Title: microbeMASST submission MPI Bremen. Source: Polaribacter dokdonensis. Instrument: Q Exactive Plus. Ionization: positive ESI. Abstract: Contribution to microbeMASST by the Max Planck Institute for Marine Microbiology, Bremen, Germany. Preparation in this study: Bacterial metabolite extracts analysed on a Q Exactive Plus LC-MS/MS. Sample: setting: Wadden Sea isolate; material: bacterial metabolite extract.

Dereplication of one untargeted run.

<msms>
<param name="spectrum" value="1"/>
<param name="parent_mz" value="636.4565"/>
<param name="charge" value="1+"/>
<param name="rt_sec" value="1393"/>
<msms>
  <ion mz="636.4620" intensity="22" label="C33H67NO8P+ (precursor)"/>
  <ion mz="549.4274" intensity="4"/>
  <ion mz="495.4390" intensity="100" label="C31H59O4+"/>
  <ion mz="299.2564" intensity="2"/>
  <ion mz="271.2268" intensity="2"/>
  <ion mz="240.2302" intensity="2"/>
  <ion mz="225.2204" intensity="5" label="C15H29O+"/>
  <ion mz="197.1892" intensity="2"/>
  <ion mz="184.0724" intensity="13" label="C5H15NO4P+"/>
  <ion mz="151.1474" intensity="2"/>
  <ion mz="145.0600" intensity="9"/>
  <ion mz="137.1319" intensity="5" label="C10H17+"/>
  <ion mz="123.1165" intensity="16" label="C9H15+"/>
  <ion mz="111.1167" intensity="7" label="C8H15+"/>
  <ion mz="109.1011" intensity="21" label="C8H13+"/>
  <ion mz="97.1012" intensity="22" label="C7H13+"/>
  <ion mz="95.0855" intensity="20" label="C7H11+"/>
  <ion mz="85.1012" intensity="10" label="C6H13+"/>
  <ion mz="83.0858" intensity="17" label="C6H11+"/>
  <ion mz="81.0701" intensity="16" label="C6H9+"/>
  <ion mz="71.0859" intensity="17" label="C5H11+"/>
  <ion mz="69.0702" intensity="7" label="C5H9+"/>
  <ion mz="67.0545" intensity="5" label="C5H7+"/>
  <ion mz="57.0704" intensity="18" label="C4H9+"/>
</msms>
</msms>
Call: Ion formula C33H67NO8P+; adduct and structure open. Class: Glycerophospholipids. Confidence 1.00.

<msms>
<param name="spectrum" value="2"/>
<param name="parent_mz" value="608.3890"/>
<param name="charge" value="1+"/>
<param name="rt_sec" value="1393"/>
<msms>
  <ion mz="496.2650" intensity="9" label="C22H43NO9P+"/>
  <ion mz="467.3711" intensity="100" label="C28H51O5+"/>
  <ion mz="440.2044" intensity="2"/>
  <ion mz="313.2720" intensity="2"/>
  <ion mz="229.1420" intensity="2"/>
  <ion mz="198.1482" intensity="4" label="C11H20NO2+"/>
  <ion mz="184.0726" intensity="39" label="C5H15NO4P+"/>
  <ion mz="180.1380" intensity="4" label="C11H18NO+"/>
  <ion mz="173.1165" intensity="18" label="C9H17O3+"/>
  <ion mz="155.1062" intensity="10" label="C9H15O2+"/>
  <ion mz="145.0600" intensity="10"/>
  <ion mz="123.1167" intensity="5" label="C9H15+"/>
  <ion mz="109.1009" intensity="37" label="C8H13+"/>
  <ion mz="97.1011" intensity="6" label="C7H13+"/>
  <ion mz="95.0856" intensity="13" label="C7H11+"/>
  <ion mz="85.1012" intensity="4" label="C6H13+"/>
  <ion mz="83.0856" intensity="10" label="C6H11+"/>
  <ion mz="81.0701" intensity="14" label="C6H9+"/>
  <ion mz="71.0858" intensity="6" label="C5H11+"/>
  <ion mz="69.0702" intensity="6" label="C5H9+"/>
  <ion mz="67.0546" intensity="14" label="C5H7+"/>
  <ion mz="57.0704" intensity="9" label="C4H9+"/>
</msms>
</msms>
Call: Ion formula C30H59NO9P+; adduct and structure open. Class: Glycerophospholipids. Confidence 0.93.

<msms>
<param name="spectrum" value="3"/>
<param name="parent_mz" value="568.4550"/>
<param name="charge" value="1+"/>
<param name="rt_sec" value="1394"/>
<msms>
  <ion mz="568.4541" intensity="8" label="C33H62NO6+ (precursor)"/>
  <ion mz="394.3654" intensity="4"/>
  <ion mz="368.3505" intensity="100" label="C23H46NO2+"/>
  <ion mz="328.3188" intensity="3"/>
  <ion mz="326.2674" intensity="8" label="C19H36NO3+"/>
  <ion mz="311.2926" intensity="17"/>
  <ion mz="251.2361" intensity="3"/>
  <ion mz="233.2255" intensity="2"/>
  <ion mz="135.1163" intensity="2"/>
  <ion mz="123.1165" intensity="28" label="C9H15+"/>
  <ion mz="121.1006" intensity="3"/>
  <ion mz="109.1009" intensity="2"/>
  <ion mz="102.0912" intensity="6" label="C5H12NO+"/>
  <ion mz="97.1012" intensity="2"/>
  <ion mz="95.0856" intensity="4"/>
  <ion mz="83.0856" intensity="3"/>
  <ion mz="81.0701" intensity="7" label="C6H9+"/>
  <ion mz="76.0395" intensity="25" label="C2H6NO2+"/>
  <ion mz="69.0702" intensity="2"/>
  <ion mz="62.0605" intensity="2"/>
  <ion mz="57.0703" intensity="2"/>
</msms>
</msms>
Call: Ion C33H62NO6+, likely [M+H]+ of C33H61NO6; structure open. Class: Fatty Acyls. Confidence 0.93.
Possible structures for C33H61NO6 [M+H]+ (probability): CCCCCCCCCCCCCCCCCC(=O)OCCN1C(C)(C)CC(OC(=O)CCC(=O)O)CC1(C)C (in silico): 0.22; none of these: 0.78

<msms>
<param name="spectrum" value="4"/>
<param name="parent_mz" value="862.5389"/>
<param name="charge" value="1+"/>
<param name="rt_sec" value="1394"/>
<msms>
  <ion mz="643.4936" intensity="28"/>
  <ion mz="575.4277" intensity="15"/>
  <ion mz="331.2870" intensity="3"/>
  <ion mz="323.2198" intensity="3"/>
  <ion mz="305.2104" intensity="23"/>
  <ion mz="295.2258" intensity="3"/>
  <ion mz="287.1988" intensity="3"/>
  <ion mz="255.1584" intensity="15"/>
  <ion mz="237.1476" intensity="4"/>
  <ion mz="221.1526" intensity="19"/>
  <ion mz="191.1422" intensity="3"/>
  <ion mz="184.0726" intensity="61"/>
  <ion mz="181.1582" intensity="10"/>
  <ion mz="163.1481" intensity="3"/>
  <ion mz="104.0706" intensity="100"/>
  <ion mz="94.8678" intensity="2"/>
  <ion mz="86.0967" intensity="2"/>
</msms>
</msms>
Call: Not annotated.

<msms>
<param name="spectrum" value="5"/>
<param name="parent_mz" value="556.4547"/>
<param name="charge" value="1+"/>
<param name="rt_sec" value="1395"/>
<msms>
  <ion mz="318.3133" intensity="9"/>
  <ion mz="312.2524" intensity="3"/>
  <ion mz="298.2363" intensity="28" label="C17H32NO3+"/>
  <ion mz="252.2307" intensity="2"/>
  <ion mz="223.2050" intensity="11" label="C15H27O+"/>
  <ion mz="205.1943" intensity="13" label="C15H25+"/>
  <ion mz="149.1319" intensity="6" label="C11H17+"/>
  <ion mz="135.1159" intensity="10" label="C10H15+"/>
  <ion mz="123.1163" intensity="7" label="C9H15+"/>
  <ion mz="121.1007" intensity="7" label="C9H13+"/>
  <ion mz="111.1169" intensity="2"/>
  <ion mz="109.1012" intensity="7" label="C8H13+"/>
  <ion mz="107.0856" intensity="3"/>
  <ion mz="97.1012" intensity="3"/>
  <ion mz="97.0648" intensity="2"/>
  <ion mz="95.0854" intensity="3"/>
  <ion mz="83.0854" intensity="5" label="C6H11+"/>
  <ion mz="81.0700" intensity="6" label="C6H9+"/>
  <ion mz="76.0396" intensity="100" label="C2H6NO2+"/>
  <ion mz="69.0702" intensity="2"/>
  <ion mz="57.0704" intensity="3"/>
</msms>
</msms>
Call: Ion C32H62NO6+, likely [M+H]+ of C32H61NO6; structure open. Class: Carboxylic acids and derivatives. Confidence 0.96.
Possible structures for C32H61NO6 [M+H]+ (probability): CC(C)CCCCCCCCCC(O)CC(=O)OC(CCCCCCCCCC(C)C)CC(=O)NCC(=O)O (in silico): 0.14; none of these: 0.86
